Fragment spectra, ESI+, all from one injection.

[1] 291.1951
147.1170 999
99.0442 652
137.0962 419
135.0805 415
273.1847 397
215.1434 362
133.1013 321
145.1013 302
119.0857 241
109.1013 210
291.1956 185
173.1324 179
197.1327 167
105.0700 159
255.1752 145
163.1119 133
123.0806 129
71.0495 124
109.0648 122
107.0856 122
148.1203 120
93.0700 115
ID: Ion formula C18H27O3+; adduct and structure open. tR 2.6 min.
Assigned peaks: 71.0495 C4H7O+; 93.0700 C7H9+ (C11H18O3 lost); 99.0442 C5H7O2+ (C13H20O lost); 105.0700 C8H9+ (C10H18O3 lost); 107.0856 C8H11+ (C10H16O3 lost); 109.0648 C7H9O+ (C11H18O2 lost); 109.1013 C8H13+ (C10H14O3 lost); 119.0857 C9H11+ (C9H16O3 lost); 123.0806 C8H11O+ (C10H16O2 lost); 133.1013 C10H13+ (C8H14O3 lost); 135.0805 C9H11O+ (C9H16O2 lost); 137.0962 C9H13O+ (C9H14O2 lost); 145.1013 C11H13+ (C7H14O3 lost); 147.1170 C11H15+ (C7H12O3 lost); 163.1119 C11H15O+ (C7H12O2 lost); 173.1324 C13H17+ (C5H10O3 lost); 197.1327 C15H17+ (C3H10O3 lost); 215.1434 C15H19O+ (C3H8O2 lost); 255.1752 C18H23O+ (2 H2O lost); 273.1847 C18H25O2+ (H2O lost); 291.1956 C18H27O3+ (precursor)

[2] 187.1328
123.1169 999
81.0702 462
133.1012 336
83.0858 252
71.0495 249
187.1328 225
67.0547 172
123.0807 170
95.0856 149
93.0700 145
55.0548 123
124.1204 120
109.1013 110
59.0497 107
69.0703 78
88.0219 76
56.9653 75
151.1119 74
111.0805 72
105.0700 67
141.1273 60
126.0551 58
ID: Likely formula C10H18O3 ([M+H]+, ion C10H19O3+). tR 2.7 min.
Assigned peaks: 55.0548 C4H7+ (C6H12O3 lost); 59.0497 C3H7O+ (C7H12O2 lost); 67.0547 C5H7+ (C5H12O3 lost); 69.0703 C5H9+ (C5H10O3 lost); 71.0495 C4H7O+ (C6H12O2 lost); 81.0702 C6H9+ (C4H10O3 lost); 83.0858 C6H11+ (C4H8O3 lost); 93.0700 C7H9+ (C3H10O3 lost); 95.0856 C7H11+ (C3H8O3 lost); 105.0700 C8H9+ (C2H10O3 lost); 109.1013 C8H13+ (C2H6O3 lost); 111.0805 C7H11O+ (C3H8O2 lost); 123.0807 C8H11O+ (C2H8O2 lost); 123.1169 C9H15+ (CH2O2 + H2O lost); 133.1012 C10H13+ (3 H2O lost); 141.1273 C9H17O+ (CH2O2 lost); 151.1119 C10H15O+ (2 H2O lost); 187.1328 C10H19O3+ (precursor)

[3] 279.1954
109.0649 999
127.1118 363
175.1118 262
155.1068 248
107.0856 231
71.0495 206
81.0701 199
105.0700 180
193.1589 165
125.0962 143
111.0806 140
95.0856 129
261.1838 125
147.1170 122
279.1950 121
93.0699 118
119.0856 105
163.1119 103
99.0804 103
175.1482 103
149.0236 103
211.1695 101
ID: Ion formula C17H27O3+; adduct and structure open. tR 2.7 min.
Assigned peaks: 71.0495 C4H7O+; 81.0701 C6H9+ (C11H18O3 lost); 93.0699 C7H9+ (C10H18O3 lost); 95.0856 C7H11+ (C10H16O3 lost); 99.0804 C6H11O+ (C11H16O2 lost); 105.0700 C8H9+ (C9H18O3 lost); 107.0856 C8H11+ (C9H16O3 lost); 109.0649 C7H9O+ (C10H18O2 lost); 111.0806 C7H11O+ (C10H16O2 lost); 119.0856 C9H11+ (C8H16O3 lost); 125.0962 C8H13O+ (C9H14O2 lost); 127.1118 C8H15O+ (C9H12O2 lost); 147.1170 C11H15+ (C6H12O3 lost); 155.1068 C9H15O2+ (C8H12O lost); 163.1119 C11H15O+ (C6H12O2 lost); 175.1118 C12H15O+ (C5H12O2 lost); 175.1482 C13H19+ (C4H8O3 lost); 193.1589 C13H21O+ (C4H6O2 lost); 211.1695 C13H23O2+ (C4H4O lost); 261.1838 C17H25O2+ (H2O lost); 279.1950 C17H27O3+ (precursor)

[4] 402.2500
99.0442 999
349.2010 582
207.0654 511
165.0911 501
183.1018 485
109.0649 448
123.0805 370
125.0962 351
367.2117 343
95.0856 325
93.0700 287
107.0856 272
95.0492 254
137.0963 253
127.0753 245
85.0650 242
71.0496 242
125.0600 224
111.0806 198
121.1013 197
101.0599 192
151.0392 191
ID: Likely formula C20H32O7 ([M+NH4]+, ion C20H36NO7+). tR 2.7 min.
Assigned peaks: 71.0496 C4H7O+; 85.0650 C5H9O+; 93.0700 C7H9+; 95.0492 C6H7O+; 95.0856 C7H11+; 99.0442 C5H7O2+; 101.0599 C5H9O2+; 107.0856 C8H11+; 109.0649 C7H9O+; 111.0806 C7H11O+; 121.1013 C9H13+; 123.0805 C8H11O+; 125.0600 C7H9O2+; 125.0962 C8H13O+; 127.0753 C7H11O2+; 137.0963 C9H13O+; 151.0392 C8H7O3+; 165.0911 C10H13O2+; 183.1018 C10H15O3+; 207.0654 C11H11O4+ (C9H25NO3 lost); 349.2010 C20H29O5+ (2 H2O + NH3 lost); 367.2117 C20H31O6+ (H2O + NH3 lost)

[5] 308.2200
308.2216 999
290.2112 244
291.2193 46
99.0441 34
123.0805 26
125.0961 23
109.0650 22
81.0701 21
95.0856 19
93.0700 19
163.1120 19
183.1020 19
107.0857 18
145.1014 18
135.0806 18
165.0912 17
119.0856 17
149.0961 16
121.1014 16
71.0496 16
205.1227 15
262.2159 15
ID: Ion formula C18H30NO3+; adduct and structure open. tR 2.7 min.
Assigned peaks: 71.0496 C4H7O+; 81.0701 C6H9+; 93.0700 C7H9+; 95.0856 C7H11+; 99.0441 C5H7O2+; 107.0857 C8H11+; 109.0650 C7H9O+ (C11H21NO2 lost); 119.0856 C9H11+ (C9H19NO3 lost); 121.1014 C9H13+ (C9H17NO3 lost); 123.0805 C8H11O+ (C10H19NO2 lost); 125.0961 C8H13O+ (C10H17NO2 lost); 135.0806 C9H11O+ (C9H19NO2 lost); 145.1014 C11H13+ (C7H17NO3 lost); 149.0961 C10H13O+ (C8H17NO2 lost); 163.1120 C11H15O+ (C7H15NO2 lost); 165.0912 C10H13O2+ (C8H17NO lost); 183.1020 C10H15O3+ (C8H15N lost); 205.1227 C13H17O2+ (C5H13NO lost); 262.2159 C17H28NO+ (CH2O2 lost); 290.2112 C18H28NO2+ (H2O lost); 291.2193 C18H29NO2+•; 308.2216 C18H30NO3+ (precursor)

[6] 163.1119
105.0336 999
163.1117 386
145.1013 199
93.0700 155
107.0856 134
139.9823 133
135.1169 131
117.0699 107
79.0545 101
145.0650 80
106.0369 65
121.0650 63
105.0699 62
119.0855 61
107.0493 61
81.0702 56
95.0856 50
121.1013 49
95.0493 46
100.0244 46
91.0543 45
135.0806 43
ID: Ion formula C11H15O+; adduct and structure open. tR 2.7 min.
Assigned peaks: 79.0545 C6H7+ (C5H8O lost); 81.0702 C6H9+ (C5H6O lost); 91.0543 C7H7+ (C4H8O lost); 93.0700 C7H9+ (C4H6O lost); 95.0493 C6H7O+ (C5H8 lost); 95.0856 C7H11+ (C4H4O lost); 105.0336 C7H5O+ (C4H10 lost); 105.0699 C8H9+ (C3H6O lost); 107.0493 C7H7O+ (C4H8 lost); 107.0856 C8H11+ (C3H4O lost); 117.0699 C9H9+ (C2H6O lost); 119.0855 C9H11+ (C2H4O lost); 121.0650 C8H9O+ (C3H6 lost); 121.1013 C9H13+ (C2H2O lost); 135.0806 C9H11O+ (C2H4 lost); 135.1169 C10H15+ (CO lost); 145.1013 C11H13+ (H2O lost); 163.1117 C11H15O+ (precursor)

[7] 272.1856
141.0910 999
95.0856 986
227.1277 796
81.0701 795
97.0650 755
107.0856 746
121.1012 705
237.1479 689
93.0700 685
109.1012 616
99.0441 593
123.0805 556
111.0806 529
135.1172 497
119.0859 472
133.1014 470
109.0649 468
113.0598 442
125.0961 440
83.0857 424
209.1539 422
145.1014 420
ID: Ion formula C14H26NO4+; adduct and structure open. tR 2.7 min.
Assigned peaks: 81.0701 C6H9+ (C8H17NO4 lost); 83.0857 C6H11+ (C8H15NO4 lost); 93.0700 C7H9+ (C7H17NO4 lost); 95.0856 C7H11+ (C7H15NO4 lost); 97.0650 C6H9O+ (C8H17NO3 lost); 99.0441 C5H7O2+ (C9H19NO2 lost); 107.0856 C8H11+ (C6H15NO4 lost); 109.0649 C7H9O+ (C7H17NO3 lost); 109.1012 C8H13+ (C6H13NO4 lost); 111.0806 C7H11O+ (C7H15NO3 lost); 113.0598 C6H9O2+ (C8H17NO2 lost); 119.0859 C9H11+ (C5H15NO4 lost); 121.1012 C9H13+ (C5H13NO4 lost); 123.0805 C8H11O+ (C6H15NO3 lost); 125.0961 C8H13O+ (C6H13NO3 lost); 133.1014 C10H13+ (C4H13NO4 lost); 135.1172 C10H15+ (C4H11NO4 lost); 141.0910 C8H13O2+ (C6H13NO2 lost); 145.1014 C11H13+ (C3H13NO4 lost); 209.1539 C13H21O2+ (CH5NO2 lost); 227.1277 C12H19O4+ (C2H7N lost); 237.1479 C14H21O3+ (H2O + NH3 lost)

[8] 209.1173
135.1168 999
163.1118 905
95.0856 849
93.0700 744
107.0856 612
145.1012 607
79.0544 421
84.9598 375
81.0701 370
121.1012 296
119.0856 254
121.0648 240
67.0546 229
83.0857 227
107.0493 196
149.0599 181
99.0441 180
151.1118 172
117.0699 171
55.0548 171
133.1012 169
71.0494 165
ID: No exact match. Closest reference: Dihydroactinidiolide, CC1(C)CCCC2(C)OC(=O)C=C12 ([M+H]+ 181.1223), shifted by +27.9949 (+CO). Formula C12H16O3, [M+H]+. Treat the relationship as a lead only. tR 2.7 min.
Assigned peaks: 55.0548 C4H7+ (C8H10O3 lost); 67.0546 C5H7+ (C7H10O3 lost); 71.0494 C4H7O+ (C8H10O2 lost); 79.0544 C6H7+ (C6H10O3 lost); 81.0701 C6H9+ (C6H8O3 lost); 93.0700 C7H9+ (C5H8O3 lost); 95.0856 C7H11+ (C5H6O3 lost); 107.0493 C7H7O+ (C5H10O2 lost); 107.0856 C8H11+ (C4H6O3 lost); 117.0699 C9H9+ (C3H8O3 lost); 119.0856 C9H11+ (C3H6O3 lost); 121.0648 C8H9O+ (C4H8O2 lost); 121.1012 C9H13+ (C3H4O3 lost); 135.1168 C10H15+ (C2H2O3 lost); 145.1012 C11H13+ (CH2O2 + H2O lost); 149.0599 C9H9O2+ (C3H8O lost); 163.1118 C11H15O+ (CH2O2 lost)

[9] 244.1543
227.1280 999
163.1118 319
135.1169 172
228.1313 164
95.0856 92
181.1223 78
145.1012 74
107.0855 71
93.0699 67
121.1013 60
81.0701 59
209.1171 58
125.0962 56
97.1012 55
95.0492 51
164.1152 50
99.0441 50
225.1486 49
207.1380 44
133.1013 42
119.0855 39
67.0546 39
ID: Ion formula C12H22NO4+; adduct and structure open. tR 2.7 min.
Assigned peaks: 81.0701 C6H9+ (C6H13NO4 lost); 93.0699 C7H9+ (C5H13NO4 lost); 95.0492 C6H7O+ (C6H15NO3 lost); 95.0856 C7H11+ (C5H11NO4 lost); 97.1012 C7H13+ (C5H9NO4 lost); 99.0441 C5H7O2+ (C7H15NO2 lost); 107.0855 C8H11+ (C4H11NO4 lost); 121.1013 C9H13+ (C3H9NO4 lost); 125.0962 C8H13O+ (C4H9NO3 lost); 133.1013 C10H13+ (C2H9NO4 lost); 135.1169 C10H15+ (C2H7NO4 lost); 145.1012 C11H13+ (CH9NO4 lost); 163.1118 C11H15O+ (CH7NO3 lost); 181.1223 C11H17O2+ (CH5NO2 lost); 209.1171 C12H17O3+ (H2O + NH3 lost); 227.1280 C12H19O4+ (NH3 lost)

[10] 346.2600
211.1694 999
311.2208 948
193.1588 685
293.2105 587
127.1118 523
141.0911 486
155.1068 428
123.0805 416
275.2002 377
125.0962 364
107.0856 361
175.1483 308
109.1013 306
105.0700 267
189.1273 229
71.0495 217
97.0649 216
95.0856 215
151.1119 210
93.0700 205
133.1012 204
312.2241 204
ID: Likely formula C18H32O5 ([M+NH4]+, ion C18H36NO5+). tR 2.7 min.
Assigned peaks: 71.0495 C4H7O+; 93.0700 C7H9+; 95.0856 C7H11+; 97.0649 C6H9O+; 105.0700 C8H9+; 107.0856 C8H11+; 109.1013 C8H13+; 123.0805 C8H11O+; 125.0962 C8H13O+; 127.1118 C8H15O+; 133.1012 C10H13+; 141.0911 C8H13O2+; 151.1119 C10H15O+ (C8H21NO4 lost); 155.1068 C9H15O2+ (C9H21NO3 lost); 175.1483 C13H19+ (C5H17NO5 lost); 189.1273 C13H17O+ (C5H19NO4 lost); 211.1694 C13H23O2+ (C5H13NO3 lost); 275.2002 C18H27O2+ (H9NO3 lost); 293.2105 C18H29O3+ (2 H2O + NH3 lost); 311.2208 C18H31O4+ (H2O + NH3 lost)

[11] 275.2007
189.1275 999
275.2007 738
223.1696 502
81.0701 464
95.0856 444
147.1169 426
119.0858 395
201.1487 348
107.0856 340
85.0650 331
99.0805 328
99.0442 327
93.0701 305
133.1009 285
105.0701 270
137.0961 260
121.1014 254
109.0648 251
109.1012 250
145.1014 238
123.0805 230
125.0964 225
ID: Ion formula C18H27O2+; adduct and structure open. tR 2.7 min.
Assigned peaks: 81.0701 C6H9+ (C12H18O2 lost); 85.0650 C5H9O+ (C13H18O lost); 93.0701 C7H9+ (C11H18O2 lost); 95.0856 C7H11+ (C11H16O2 lost); 99.0442 C5H7O2+ (C13H20 lost); 99.0805 C6H11O+ (C12H16O lost); 105.0701 C8H9+ (C10H18O2 lost); 107.0856 C8H11+ (C10H16O2 lost); 109.0648 C7H9O+ (C11H18O lost); 109.1012 C8H13+ (C10H14O2 lost); 119.0858 C9H11+ (C9H16O2 lost); 121.1014 C9H13+ (C9H14O2 lost); 123.0805 C8H11O+ (C10H16O lost); 125.0964 C8H13O+ (C10H14O lost); 133.1009 C10H13+ (C8H14O2 lost); 137.0961 C9H13O+ (C9H14O lost); 145.1014 C11H13+ (C7H14O2 lost); 147.1169 C11H15+ (C7H12O2 lost); 189.1275 C13H17O+ (C5H10O lost); 223.1696 C14H23O2+ (C4H4 lost); 275.2007 C18H27O2+ (precursor)

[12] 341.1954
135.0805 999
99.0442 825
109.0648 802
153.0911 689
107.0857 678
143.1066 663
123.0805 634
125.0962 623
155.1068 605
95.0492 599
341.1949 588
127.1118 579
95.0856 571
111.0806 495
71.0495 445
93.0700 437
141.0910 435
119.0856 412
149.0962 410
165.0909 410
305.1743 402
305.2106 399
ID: Ion formula C18H29O6+; adduct and structure open. tR 2.7 min.
Assigned peaks: 71.0495 C4H7O+; 93.0700 C7H9+; 95.0492 C6H7O+; 95.0856 C7H11+; 99.0442 C5H7O2+; 107.0857 C8H11+; 109.0648 C7H9O+; 111.0806 C7H11O+; 119.0856 C9H11+; 123.0805 C8H11O+; 125.0962 C8H13O+; 127.1118 C8H15O+; 135.0805 C9H11O+; 141.0910 C8H13O2+; 143.1066 C8H15O2+ (C10H14O4 lost); 149.0962 C10H13O+ (C8H16O5 lost); 153.0911 C9H13O2+ (C9H16O4 lost); 155.1068 C9H15O2+ (C9H14O4 lost); 165.0909 C10H13O2+ (C8H16O4 lost); 305.1743 C18H25O4+ (2 H2O lost); 341.1949 C18H29O6+ (precursor)

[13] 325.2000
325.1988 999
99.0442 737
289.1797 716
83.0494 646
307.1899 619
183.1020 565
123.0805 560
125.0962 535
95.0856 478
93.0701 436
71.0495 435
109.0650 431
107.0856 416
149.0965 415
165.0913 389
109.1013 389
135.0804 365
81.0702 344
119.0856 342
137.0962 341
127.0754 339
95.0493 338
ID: Ion formula C18H29O5+; adduct and structure open. tR 2.8 min.
Assigned peaks: 71.0495 C4H7O+; 81.0702 C6H9+; 83.0494 C5H7O+; 93.0701 C7H9+; 95.0493 C6H7O+; 95.0856 C7H11+; 99.0442 C5H7O2+; 107.0856 C8H11+; 109.0650 C7H9O+; 109.1013 C8H13+; 119.0856 C9H11+; 123.0805 C8H11O+; 125.0962 C8H13O+; 127.0754 C7H11O2+ (C11H18O3 lost); 135.0804 C9H11O+ (C9H18O4 lost); 137.0962 C9H13O+ (C9H16O4 lost); 149.0965 C10H13O+ (C8H16O4 lost); 165.0913 C10H13O2+ (C8H16O3 lost); 183.1020 C10H15O3+ (C8H14O2 lost); 289.1797 C18H25O3+ (2 H2O lost); 307.1899 C18H27O4+ (H2O lost); 325.1988 C18H29O5+ (precursor)

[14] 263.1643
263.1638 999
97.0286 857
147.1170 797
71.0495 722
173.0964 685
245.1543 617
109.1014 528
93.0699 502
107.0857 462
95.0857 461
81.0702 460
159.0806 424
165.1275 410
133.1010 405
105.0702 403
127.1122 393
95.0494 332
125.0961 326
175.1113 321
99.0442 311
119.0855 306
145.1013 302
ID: Ion formula C16H23O3+; adduct and structure open. tR 2.8 min.
Assigned peaks: 71.0495 C4H7O+ (C12H16O2 lost); 81.0702 C6H9+ (C10H14O3 lost); 93.0699 C7H9+ (C9H14O3 lost); 95.0494 C6H7O+ (C10H16O2 lost); 95.0857 C7H11+ (C9H12O3 lost); 97.0286 C5H5O2+ (C11H18O lost); 99.0442 C5H7O2+ (C11H16O lost); 105.0702 C8H9+ (C8H14O3 lost); 107.0857 C8H11+ (C8H12O3 lost); 109.1014 C8H13+ (C8H10O3 lost); 119.0855 C9H11+ (C7H12O3 lost); 125.0961 C8H13O+ (C8H10O2 lost); 127.1122 C8H15O+ (C8H8O2 lost); 133.1010 C10H13+ (C6H10O3 lost); 145.1013 C11H13+ (C5H10O3 lost); 147.1170 C11H15+ (C5H8O3 lost); 159.0806 C11H11O+ (C5H12O2 lost); 165.1275 C11H17O+ (C5H6O2 lost); 173.0964 C12H13O+ (C4H10O2 lost); 175.1113 C12H15O+ (C4H8O2 lost); 245.1543 C16H21O2+ (H2O lost); 263.1638 C16H23O3+ (precursor)

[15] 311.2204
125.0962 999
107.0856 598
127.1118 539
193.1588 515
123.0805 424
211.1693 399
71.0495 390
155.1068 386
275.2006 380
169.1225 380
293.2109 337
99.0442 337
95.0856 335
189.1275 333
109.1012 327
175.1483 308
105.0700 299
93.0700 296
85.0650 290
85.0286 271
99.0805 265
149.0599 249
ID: Ion formula C18H31O4+; adduct and structure open. tR 2.8 min.
Assigned peaks: 71.0495 C4H7O+; 85.0286 C4H5O2+; 85.0650 C5H9O+; 93.0700 C7H9+; 95.0856 C7H11+; 99.0442 C5H7O2+; 99.0805 C6H11O+; 105.0700 C8H9+; 107.0856 C8H11+; 109.1012 C8H13+; 123.0805 C8H11O+ (C10H20O3 lost); 125.0962 C8H13O+ (C10H18O3 lost); 127.1118 C8H15O+ (C10H16O3 lost); 149.0599 C9H9O2+ (C9H22O2 lost); 155.1068 C9H15O2+ (C9H16O2 lost); 169.1225 C10H17O2+ (C8H14O2 lost); 175.1483 C13H19+ (C5H12O4 lost); 193.1588 C13H21O+ (C5H10O3 lost); 211.1693 C13H23O2+ (C5H8O2 lost); 275.2006 C18H27O2+ (2 H2O lost); 293.2109 C18H29O3+ (H2O lost)

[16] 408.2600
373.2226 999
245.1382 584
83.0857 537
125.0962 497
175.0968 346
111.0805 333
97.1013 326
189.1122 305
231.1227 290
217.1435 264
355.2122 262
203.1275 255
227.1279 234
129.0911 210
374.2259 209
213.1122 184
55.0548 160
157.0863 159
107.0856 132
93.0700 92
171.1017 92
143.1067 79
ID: Likely formula C19H34O8 ([M+NH4]+, ion C19H38NO8+). tR 2.8 min.
Assigned peaks: 55.0548 C4H7+; 83.0857 C6H11+; 93.0700 C7H9+; 97.1013 C7H13+; 107.0856 C8H11+; 111.0805 C7H11O+; 125.0962 C8H13O+; 129.0911 C7H13O2+; 143.1067 C8H15O2+; 157.0863 C8H13O3+; 171.1017 C9H15O3+; 175.0968 C8H15O4+; 189.1122 C9H17O4+; 203.1275 C10H19O4+; 213.1122 C11H17O4+ (C8H21NO4 lost); 217.1435 C11H21O4+ (C8H17NO4 lost); 231.1227 C11H19O5+ (C8H19NO3 lost); 245.1382 C12H21O5+ (C7H17NO3 lost); 355.2122 C19H31O6+ (2 H2O + NH3 lost); 373.2226 C19H33O7+ (H2O + NH3 lost)

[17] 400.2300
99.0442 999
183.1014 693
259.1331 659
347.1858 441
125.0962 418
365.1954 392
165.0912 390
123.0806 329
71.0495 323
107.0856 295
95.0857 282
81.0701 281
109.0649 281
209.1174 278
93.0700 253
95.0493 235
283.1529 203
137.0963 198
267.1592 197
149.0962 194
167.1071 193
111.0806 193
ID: Likely formula C20H30O7 ([M+NH4]+, ion C20H34NO7+). tR 2.8 min.
Assigned peaks: 71.0495 C4H7O+; 81.0701 C6H9+; 93.0700 C7H9+; 95.0493 C6H7O+; 95.0857 C7H11+; 99.0442 C5H7O2+; 107.0856 C8H11+; 109.0649 C7H9O+; 111.0806 C7H11O+; 123.0806 C8H11O+; 125.0962 C8H13O+; 137.0963 C9H13O+; 149.0962 C10H13O+; 165.0912 C10H13O2+; 167.1071 C10H15O2+; 183.1014 C10H15O3+; 209.1174 C12H17O3+ (C8H17NO4 lost); 267.1592 C15H23O4+ (C5H11NO3 lost); 283.1529 C15H23O5+ (C5H11NO2 lost); 347.1858 C20H27O5+ (2 H2O + NH3 lost); 365.1954 C20H29O6+ (H2O + NH3 lost)

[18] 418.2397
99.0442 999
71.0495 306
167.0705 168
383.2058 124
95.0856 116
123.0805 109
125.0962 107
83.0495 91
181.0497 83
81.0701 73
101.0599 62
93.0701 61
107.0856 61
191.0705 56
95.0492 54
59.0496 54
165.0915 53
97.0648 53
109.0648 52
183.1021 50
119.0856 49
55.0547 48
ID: Likely formula C20H32O8 ([M+NH4]+, ion C20H36NO8+). tR 2.9 min.
Assigned peaks: 55.0547 C4H7+; 59.0496 C3H7O+; 71.0495 C4H7O+; 81.0701 C6H9+; 83.0495 C5H7O+; 93.0701 C7H9+; 95.0492 C6H7O+; 95.0856 C7H11+; 97.0648 C6H9O+; 99.0442 C5H7O2+; 101.0599 C5H9O2+; 107.0856 C8H11+; 109.0648 C7H9O+; 119.0856 C9H11+; 123.0805 C8H11O+; 125.0962 C8H13O+; 165.0915 C10H13O2+; 167.0705 C9H11O3+; 181.0497 C9H9O4+; 183.1021 C10H15O3+; 191.0705 C11H11O3+; 383.2058 C20H31O7+ (H2O + NH3 lost)

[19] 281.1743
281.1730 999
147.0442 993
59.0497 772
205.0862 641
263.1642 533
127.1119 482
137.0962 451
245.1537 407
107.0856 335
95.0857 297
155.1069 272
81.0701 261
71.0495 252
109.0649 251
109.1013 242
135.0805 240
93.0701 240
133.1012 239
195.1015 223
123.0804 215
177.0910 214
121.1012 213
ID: Likely formula C16H24O4 ([M+H]+, ion C16H25O4+). tR 2.9 min.
Assigned peaks: 59.0497 C3H7O+; 71.0495 C4H7O+; 81.0701 C6H9+; 93.0701 C7H9+ (C9H16O4 lost); 95.0857 C7H11+ (C9H14O4 lost); 107.0856 C8H11+ (C8H14O4 lost); 109.0649 C7H9O+ (C9H16O3 lost); 109.1013 C8H13+ (C8H12O4 lost); 121.1012 C9H13+ (C7H12O4 lost); 123.0804 C8H11O+ (C8H14O3 lost); 127.1119 C8H15O+ (C8H10O3 lost); 133.1012 C10H13+ (C6H12O4 lost); 135.0805 C9H11O+ (C7H14O3 lost); 137.0962 C9H13O+ (C7H12O3 lost); 147.0442 C9H7O2+ (C7H18O2 lost); 155.1069 C9H15O2+ (C7H10O2 lost); 177.0910 C11H13O2+ (C5H12O2 lost); 195.1015 C11H15O3+ (C5H10O lost); 245.1537 C16H21O2+ (2 H2O lost); 263.1642 C16H23O3+ (H2O lost); 281.1730 C16H25O4+ (precursor)

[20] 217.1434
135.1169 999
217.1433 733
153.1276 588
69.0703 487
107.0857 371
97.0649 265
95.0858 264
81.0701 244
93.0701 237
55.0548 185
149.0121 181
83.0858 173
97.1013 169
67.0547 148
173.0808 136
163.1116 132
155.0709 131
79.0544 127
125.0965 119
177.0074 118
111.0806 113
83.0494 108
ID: Ion formula C11H21O4+; adduct and structure open. May be an in-source fragment of scan 16. tR 2.9 min.
Assigned peaks: 55.0548 C4H7+ (C7H14O4 lost); 67.0547 C5H7+ (C6H14O4 lost); 69.0703 C5H9+ (C6H12O4 lost); 79.0544 C6H7+ (C5H14O4 lost); 81.0701 C6H9+ (C5H12O4 lost); 83.0494 C5H7O+ (C6H14O3 lost); 83.0858 C6H11+ (C5H10O4 lost); 93.0701 C7H9+ (C4H12O4 lost); 95.0858 C7H11+ (C4H10O4 lost); 97.0649 C6H9O+ (C5H12O3 lost); 97.1013 C7H13+ (C4H8O4 lost); 107.0857 C8H11+ (C3H10O4 lost); 111.0806 C7H11O+ (C4H10O3 lost); 125.0965 C8H13O+ (C3H8O3 lost); 135.1169 C10H15+ (CH6O4 lost); 153.1276 C10H17O+ (CH2O2 + H2O lost); 155.0709 C8H11O3+ (C3H10O lost); 163.1116 C11H15O+ (3 H2O lost); 173.0808 C8H13O4+ (C3H8 lost); 217.1433 C11H21O4+ (precursor)

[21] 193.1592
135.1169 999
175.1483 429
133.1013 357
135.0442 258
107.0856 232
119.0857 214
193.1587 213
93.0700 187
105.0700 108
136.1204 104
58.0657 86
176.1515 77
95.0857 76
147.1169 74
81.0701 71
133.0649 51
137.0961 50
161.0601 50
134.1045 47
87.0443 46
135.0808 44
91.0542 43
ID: Ion formula C13H21O+; adduct and structure open. Likely class: Prenol lipids. May be an in-source fragment of scan 15. tR 2.9 min.
Assigned peaks: 81.0701 C6H9+ (C7H12O lost); 91.0542 C7H7+ (C6H14O lost); 93.0700 C7H9+ (C6H12O lost); 95.0857 C7H11+ (C6H10O lost); 105.0700 C8H9+ (C5H12O lost); 107.0856 C8H11+ (C5H10O lost); 119.0857 C9H11+ (C4H10O lost); 133.1013 C10H13+ (C3H8O lost); 135.0808 C9H11O+ (C4H10 lost); 135.1169 C10H15+ (C3H6O lost); 137.0961 C9H13O+ (C4H8 lost); 147.1169 C11H15+ (C2H6O lost); 175.1483 C13H19+ (H2O lost); 193.1587 C13H21O+ (precursor)

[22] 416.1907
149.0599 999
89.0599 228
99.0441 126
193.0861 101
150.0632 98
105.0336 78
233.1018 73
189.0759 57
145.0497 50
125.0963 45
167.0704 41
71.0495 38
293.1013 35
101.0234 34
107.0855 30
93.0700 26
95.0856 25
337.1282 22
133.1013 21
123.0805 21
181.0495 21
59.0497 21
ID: Likely formula C19H26O9 ([M+NH4]+, ion C19H30NO9+). Likely class: Benzene and substituted derivatives. tR 2.9 min.
Possible structures for C19H26O9 [M+NH4]+ (probability): O=C(CCC(=O)OCCOCCOC(=O)c1ccccc1)OCCOCCO (in silico) (0.21); other (0.79)
Assigned peaks: 89.0599 C4H9O2+; 99.0441 C5H7O2+; 105.0336 C7H5O+; 125.0963 C8H13O+; 145.0497 C6H9O4+; 149.0599 C9H9O2+; 167.0704 C9H11O3+; 189.0759 C8H13O5+; 193.0861 C11H13O3+; 233.1018 C10H17O6+ (C9H13NO3 lost)

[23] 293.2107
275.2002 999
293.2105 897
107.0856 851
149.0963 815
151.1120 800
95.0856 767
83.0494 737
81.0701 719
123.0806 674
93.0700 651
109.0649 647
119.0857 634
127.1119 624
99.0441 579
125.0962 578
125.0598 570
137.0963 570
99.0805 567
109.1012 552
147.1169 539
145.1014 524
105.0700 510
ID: Ion formula C18H29O3+; adduct and structure open. Likely class: Fatty Acyls. tR 2.9 min.
Assigned peaks: 81.0701 C6H9+; 83.0494 C5H7O+; 93.0700 C7H9+; 95.0856 C7H11+ (C11H18O3 lost); 99.0441 C5H7O2+ (C13H22O lost); 99.0805 C6H11O+ (C12H18O2 lost); 105.0700 C8H9+ (C10H20O3 lost); 107.0856 C8H11+ (C10H18O3 lost); 109.0649 C7H9O+ (C11H20O2 lost); 109.1012 C8H13+ (C10H16O3 lost); 119.0857 C9H11+ (C9H18O3 lost); 123.0806 C8H11O+ (C10H18O2 lost); 125.0598 C7H9O2+ (C11H20O lost); 125.0962 C8H13O+ (C10H16O2 lost); 127.1119 C8H15O+ (C10H14O2 lost); 137.0963 C9H13O+ (C9H16O2 lost); 145.1014 C11H13+ (C7H16O3 lost); 147.1169 C11H15+ (C7H14O3 lost); 149.0963 C10H13O+ (C8H16O2 lost); 151.1120 C10H15O+ (C8H14O2 lost); 275.2002 C18H27O2+ (H2O lost); 293.2105 C18H29O3+ (precursor)

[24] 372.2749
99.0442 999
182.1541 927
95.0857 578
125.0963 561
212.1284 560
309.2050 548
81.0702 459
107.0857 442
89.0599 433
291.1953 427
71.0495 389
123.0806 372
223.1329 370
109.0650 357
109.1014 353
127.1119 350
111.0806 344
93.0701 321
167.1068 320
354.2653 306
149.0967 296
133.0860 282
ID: Ion formula probably C20H38NO5+. tR 2.9 min.
Assigned peaks: 71.0495 C4H7O+; 81.0702 C6H9+; 93.0701 C7H9+; 95.0857 C7H11+; 99.0442 C5H7O2+; 107.0857 C8H11+; 109.0650 C7H9O+; 109.1014 C8H13+; 111.0806 C7H11O+; 123.0806 C8H11O+; 125.0963 C8H13O+; 127.1119 C8H15O+; 149.0967 C10H13O+; 167.1068 C10H15O2+; 182.1541 C11H20NO+ (C9H18O4 lost); 212.1284 C11H18NO3+ (C9H20O2 lost); 291.1953 C18H27O3+ (C2H11NO2 lost); 309.2050 C18H29O4+ (C2H9NO lost); 354.2653 C20H36NO4+ (H2O lost)

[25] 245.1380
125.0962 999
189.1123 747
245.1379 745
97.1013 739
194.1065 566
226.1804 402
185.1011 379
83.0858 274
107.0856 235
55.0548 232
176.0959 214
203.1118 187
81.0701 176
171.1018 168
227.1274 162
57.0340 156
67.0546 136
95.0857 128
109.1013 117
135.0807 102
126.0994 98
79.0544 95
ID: Ion formula C12H21O5+; adduct and structure open. tR 3.0 min.
Assigned peaks: 55.0548 C4H7+ (C8H14O5 lost); 57.0340 C3H5O+ (C9H16O4 lost); 67.0546 C5H7+ (C7H14O5 lost); 79.0544 C6H7+ (C6H14O5 lost); 81.0701 C6H9+ (C6H12O5 lost); 83.0858 C6H11+ (C6H10O5 lost); 95.0857 C7H11+ (C5H10O5 lost); 97.1013 C7H13+ (C5H8O5 lost); 107.0856 C8H11+ (C4H10O5 lost); 109.1013 C8H13+ (C4H8O5 lost); 125.0962 C8H13O+ (C4H8O4 lost); 135.0807 C9H11O+ (C3H10O4 lost); 171.1018 C9H15O3+ (C3H6O2 lost); 189.1123 C9H17O4+ (C3H4O lost); 227.1274 C12H19O4+ (H2O lost); 245.1379 C12H21O5+ (precursor)

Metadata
Organism or sample type: Homo sapiens
MS platform: Q Exactive
Time: day 8
Extract: ethanol-water (9:1)
Material: feces
Method: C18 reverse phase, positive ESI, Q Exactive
